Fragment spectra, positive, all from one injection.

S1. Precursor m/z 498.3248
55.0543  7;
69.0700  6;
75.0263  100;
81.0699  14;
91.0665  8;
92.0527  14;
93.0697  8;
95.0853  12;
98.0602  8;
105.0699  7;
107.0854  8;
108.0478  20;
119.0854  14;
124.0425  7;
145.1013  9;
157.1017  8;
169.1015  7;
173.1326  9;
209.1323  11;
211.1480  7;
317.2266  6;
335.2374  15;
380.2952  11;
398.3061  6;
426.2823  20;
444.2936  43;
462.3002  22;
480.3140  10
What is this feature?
C27H48NO5S+; most likely C27H47NO5S as [M+H]+. No structure assigned. Retention 5.8 min.
Possible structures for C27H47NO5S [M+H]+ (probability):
0.12 CSCCNC(=O)CCC(C)C1CCC2C3C(O)C(O)C4CC(O)CCC4(C)C3CC(O)C12C (in silico)
0.04 CSCCNC(=O)CCC(C)C1CCC2C3C(O)CC4(O)CC(O)CCC4(C)C3CC(O)C12C (in silico)
0.84 other

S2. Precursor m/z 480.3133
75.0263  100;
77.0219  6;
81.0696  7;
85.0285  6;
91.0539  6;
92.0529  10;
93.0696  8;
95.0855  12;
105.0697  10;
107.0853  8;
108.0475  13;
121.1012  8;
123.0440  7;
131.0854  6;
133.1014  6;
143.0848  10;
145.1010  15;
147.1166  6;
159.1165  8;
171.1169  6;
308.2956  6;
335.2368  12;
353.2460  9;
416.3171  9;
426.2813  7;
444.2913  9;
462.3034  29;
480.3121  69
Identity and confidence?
C27H46NO4S+; most likely C27H45NO4S as [M+H]+. No structure assigned. Retention 5.8 min.
Possible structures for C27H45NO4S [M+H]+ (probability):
0.14 CSCCNC(=O)CCC(C)C1CCC2C3C(O)CC4CC(O)CCC4(C)C3CC(=O)C12C (in silico)
0.86 other

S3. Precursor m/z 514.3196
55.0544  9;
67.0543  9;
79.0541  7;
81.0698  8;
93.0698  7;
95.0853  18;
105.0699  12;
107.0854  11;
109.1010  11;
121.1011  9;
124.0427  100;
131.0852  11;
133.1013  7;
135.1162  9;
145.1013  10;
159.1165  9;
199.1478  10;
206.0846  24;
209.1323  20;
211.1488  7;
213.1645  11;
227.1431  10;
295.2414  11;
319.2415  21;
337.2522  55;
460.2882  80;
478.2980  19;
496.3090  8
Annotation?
C27H48NO6S+; most likely C27H47NO6S as [M+H]+. No structure assigned. Retention 5.8 min.
Possible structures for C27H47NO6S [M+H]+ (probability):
0.45 CC(CCC(=O)NCCS(C)(=O)=O)C1CCC2C3C(O)CC4CC(O)CCC4(C)C3CC(O)C12C
0.04 CC(CCC(=O)NCCS(C)(=O)=O)C1CCC2C3C(O)C(O)C4CC(O)CCC4(C)C3CCC12C (in silico)
0.51 other

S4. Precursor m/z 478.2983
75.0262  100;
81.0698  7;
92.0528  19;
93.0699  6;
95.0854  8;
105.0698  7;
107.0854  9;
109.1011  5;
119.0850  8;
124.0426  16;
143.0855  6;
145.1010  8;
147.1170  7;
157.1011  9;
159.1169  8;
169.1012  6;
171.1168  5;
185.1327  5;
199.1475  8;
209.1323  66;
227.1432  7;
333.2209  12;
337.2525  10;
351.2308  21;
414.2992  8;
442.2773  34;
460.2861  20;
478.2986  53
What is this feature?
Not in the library, but it fragments like a known compound (CSCCNC1CCC2(C)C(C1)CC(O)C1C2CC(O)C2(C)C(C(C)CCC(=O)O)CCC12) offset by -4.0313 = -H4. 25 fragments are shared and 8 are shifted. Ion C27H44NO4S+, neutral C27H43NO4S. Reads as four fewer hydrogens (two more double bonds or rings). The formula is firmer than the structure. May be an in-source fragment of S3. Retention 5.8 min.

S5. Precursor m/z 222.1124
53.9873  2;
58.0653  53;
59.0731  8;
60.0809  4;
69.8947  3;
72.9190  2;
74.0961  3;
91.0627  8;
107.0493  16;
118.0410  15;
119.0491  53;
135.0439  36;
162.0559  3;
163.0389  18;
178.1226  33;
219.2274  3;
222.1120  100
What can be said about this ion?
Composition C12H16NO3+; not identified further. Retention 5.7 min.

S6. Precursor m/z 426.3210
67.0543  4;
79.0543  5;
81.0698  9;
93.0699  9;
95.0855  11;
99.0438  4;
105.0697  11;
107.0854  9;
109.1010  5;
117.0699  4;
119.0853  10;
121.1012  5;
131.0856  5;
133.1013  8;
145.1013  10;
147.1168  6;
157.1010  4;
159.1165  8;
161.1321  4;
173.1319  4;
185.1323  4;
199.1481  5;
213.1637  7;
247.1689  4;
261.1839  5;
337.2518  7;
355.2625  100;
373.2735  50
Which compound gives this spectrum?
cholic acid, C24H40O5, [M+NH4]+, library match (level 2). SMILES CC(CCC(=O)O)C1CCC2C3C(O)CC4CC(O)CCC4(C)C3CC(O)C12C. Retention 5.9 min.

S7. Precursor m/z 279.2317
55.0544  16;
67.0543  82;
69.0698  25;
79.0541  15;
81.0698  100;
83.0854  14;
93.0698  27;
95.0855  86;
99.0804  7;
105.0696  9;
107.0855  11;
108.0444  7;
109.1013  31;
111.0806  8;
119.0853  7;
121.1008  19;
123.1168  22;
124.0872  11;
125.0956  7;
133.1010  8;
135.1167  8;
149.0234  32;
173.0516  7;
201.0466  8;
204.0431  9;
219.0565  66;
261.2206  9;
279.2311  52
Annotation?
Composition C18H31O2+; not identified further. Retention 5.9 min.

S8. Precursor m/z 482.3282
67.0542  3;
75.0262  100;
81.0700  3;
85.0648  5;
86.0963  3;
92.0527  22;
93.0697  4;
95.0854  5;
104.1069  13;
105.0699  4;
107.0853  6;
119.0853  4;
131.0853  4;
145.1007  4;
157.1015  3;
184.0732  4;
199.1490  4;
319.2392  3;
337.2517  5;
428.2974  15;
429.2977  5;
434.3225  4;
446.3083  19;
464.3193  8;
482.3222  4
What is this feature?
C27H48NO4S+; most likely C27H47NO4S as [M+H]+. No structure assigned. Retention 5.8 min.
Possible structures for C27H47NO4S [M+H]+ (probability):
0.45 CSCCNC(=O)CCC(C)C1CCC2C3C(O)CC4CC(O)CCC4(C)C3CC(O)C12C
0.14 CSCCNC(=O)CCC(C)C1CCC2C3C(O)C(O)C4CC(O)CCC4(C)C3CCC12C
0.03 CSCCNC(=O)CCC(C)C1C(O)CC2C3C(O)CC4CC(O)CCC4(C)C3CCC21C (in silico)
0.38 other

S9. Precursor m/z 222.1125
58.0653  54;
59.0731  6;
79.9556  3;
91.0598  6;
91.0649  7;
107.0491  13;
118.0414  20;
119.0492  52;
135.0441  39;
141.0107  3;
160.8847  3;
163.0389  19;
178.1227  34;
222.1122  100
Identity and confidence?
Composition C12H16NO3+; not identified further. Retention 5.8 min.

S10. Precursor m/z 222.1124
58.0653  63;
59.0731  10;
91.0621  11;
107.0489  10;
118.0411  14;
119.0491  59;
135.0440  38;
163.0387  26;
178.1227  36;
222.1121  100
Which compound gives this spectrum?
Composition C12H16NO3+; not identified further. Retention 5.8 min.

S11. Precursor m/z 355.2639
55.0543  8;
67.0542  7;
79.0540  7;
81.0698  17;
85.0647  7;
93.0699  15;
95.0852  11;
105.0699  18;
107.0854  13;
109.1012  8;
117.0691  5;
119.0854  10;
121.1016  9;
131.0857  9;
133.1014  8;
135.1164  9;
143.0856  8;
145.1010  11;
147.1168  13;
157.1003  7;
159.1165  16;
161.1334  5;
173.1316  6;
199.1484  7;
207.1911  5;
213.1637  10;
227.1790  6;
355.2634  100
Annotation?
Composition C24H35O2+; not identified further. Possibly formed in the source. Retention 5.9 min.

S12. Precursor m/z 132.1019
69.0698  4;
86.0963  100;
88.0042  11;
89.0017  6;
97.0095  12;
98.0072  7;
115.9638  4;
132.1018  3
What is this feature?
C6H14NO2+; most likely C6H13NO2 as [M+H]+. No structure assigned. Class: Carboxylic acids and derivatives. Retention 5.9 min.
Possible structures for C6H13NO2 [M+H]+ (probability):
0.13 Leucine, CC(C)CC(N)C(=O)O
0.06 Isoleucine, CCC(C)C(N)C(=O)O
0.04 Norleucine, CCCCC(N)C(=O)O
0.77 other

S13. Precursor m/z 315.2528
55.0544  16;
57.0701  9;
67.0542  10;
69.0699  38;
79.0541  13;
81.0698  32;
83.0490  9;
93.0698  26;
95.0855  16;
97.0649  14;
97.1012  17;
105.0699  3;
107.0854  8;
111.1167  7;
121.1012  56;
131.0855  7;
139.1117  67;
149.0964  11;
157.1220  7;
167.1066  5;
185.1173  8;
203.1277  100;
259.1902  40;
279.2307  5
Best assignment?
Level 2: Dibutyl sebacate | C18H34O4 | [M+H]+ | CCCCOC(=O)CCCCCCCCC(=O)OCCCC. Retention 5.8 min.

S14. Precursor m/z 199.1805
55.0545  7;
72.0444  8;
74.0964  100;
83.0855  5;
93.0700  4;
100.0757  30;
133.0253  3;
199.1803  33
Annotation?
C11H23N2O+; most likely C11H22N2O as [M+H]+. No structure assigned. Retention 5.8 min.
Possible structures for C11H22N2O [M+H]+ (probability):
0.20 3-cyclohexyl-1,1-diethylurea, CCN(CC)C(=O)NC1CCCCC1
0.80 other

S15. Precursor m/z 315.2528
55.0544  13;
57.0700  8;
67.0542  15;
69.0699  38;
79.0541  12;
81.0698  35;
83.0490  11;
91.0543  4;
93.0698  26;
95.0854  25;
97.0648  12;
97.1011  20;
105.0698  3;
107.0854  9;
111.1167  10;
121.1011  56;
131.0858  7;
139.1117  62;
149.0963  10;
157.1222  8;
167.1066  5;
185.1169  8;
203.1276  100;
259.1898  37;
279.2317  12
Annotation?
C18H34O4, seen as [M+H]+; assigned to Dibutyl sebacate, CCCCOC(=O)CCCCCCCCC(=O)OCCCC. Retention 5.8 min.
Possible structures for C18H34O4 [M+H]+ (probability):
0.90 Dibutyl sebacate, CCCCOC(=O)CCCCCCCCC(=O)OCCCC
0.10 other

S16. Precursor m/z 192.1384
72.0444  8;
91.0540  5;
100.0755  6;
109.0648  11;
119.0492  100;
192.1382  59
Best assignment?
Neutral formula C12H17NO ([M+H]+); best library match DEET, SMILES CCN(CC)C(=O)c1cccc(C)c1. Regioisomers cannot be ruled out by MS2. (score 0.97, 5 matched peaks). Retention 5.9 min.

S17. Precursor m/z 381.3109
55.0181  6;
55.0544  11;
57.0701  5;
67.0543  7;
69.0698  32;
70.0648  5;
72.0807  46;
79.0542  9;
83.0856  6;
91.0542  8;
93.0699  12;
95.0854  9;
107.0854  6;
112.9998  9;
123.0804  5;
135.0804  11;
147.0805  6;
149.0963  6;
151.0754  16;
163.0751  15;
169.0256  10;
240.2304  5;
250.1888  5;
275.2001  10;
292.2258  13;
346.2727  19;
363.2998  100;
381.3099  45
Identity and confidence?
Ion formula probably C22H41N2O3+. Retention 5.8 min.

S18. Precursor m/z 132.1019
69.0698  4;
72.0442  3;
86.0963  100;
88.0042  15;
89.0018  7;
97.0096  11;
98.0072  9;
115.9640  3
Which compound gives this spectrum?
C6H14NO2+; most likely C6H13NO2 as [M+H]+. No structure assigned. Class: Carboxylic acids and derivatives. Retention 5.8 min.
Possible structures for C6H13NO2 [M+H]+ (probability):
0.13 Leucine, CC(C)CC(N)C(=O)O
0.06 Isoleucine, CCC(C)C(N)C(=O)O
0.04 Norleucine, CCCCC(N)C(=O)O
0.77 other

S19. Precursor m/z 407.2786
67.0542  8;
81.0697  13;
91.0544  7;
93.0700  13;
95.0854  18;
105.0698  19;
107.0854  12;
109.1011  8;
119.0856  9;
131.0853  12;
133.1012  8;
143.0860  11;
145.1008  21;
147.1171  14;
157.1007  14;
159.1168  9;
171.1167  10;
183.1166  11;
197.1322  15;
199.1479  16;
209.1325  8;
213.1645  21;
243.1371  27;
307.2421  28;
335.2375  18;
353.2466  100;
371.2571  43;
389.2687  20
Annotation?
C24H38O5, seen as [M+H]+. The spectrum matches 3-alpha-7-beta-12-keto, CC(CCC(=O)O)C1CCC2C3C(O)CC4CC(O)CCC4(C)C3CC(=O)C12C (MSI level 2). Retention 5.8 min.

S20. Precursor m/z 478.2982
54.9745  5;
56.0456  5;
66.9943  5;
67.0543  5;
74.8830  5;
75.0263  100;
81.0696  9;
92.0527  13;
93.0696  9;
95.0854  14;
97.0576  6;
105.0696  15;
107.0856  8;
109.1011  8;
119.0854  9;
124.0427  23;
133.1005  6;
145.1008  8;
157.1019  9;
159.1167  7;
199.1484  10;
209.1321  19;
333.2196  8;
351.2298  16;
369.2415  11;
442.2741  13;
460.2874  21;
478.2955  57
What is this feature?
Level 3: related to the [M+H]+ ion of a known compound, CSCCNC1CCC2(C)C(C1)CC(O)C1C2CC(O)C2(C)C(C(C)CCC(=O)O)CCC12, with -H4 (-4.0313 Da). 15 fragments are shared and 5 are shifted. So [M+H]+ of C27H43NO4S. Treat the relationship as a lead only. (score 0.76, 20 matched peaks). Retention 5.8 min.

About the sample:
Organism or sample type: Mus musculus
MS platform: Q Exactive
Sample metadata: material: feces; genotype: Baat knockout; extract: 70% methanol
Project: BAAT knockout mouse metabolome
Keywords: Mouse, bile acid, BAAT
MassIVE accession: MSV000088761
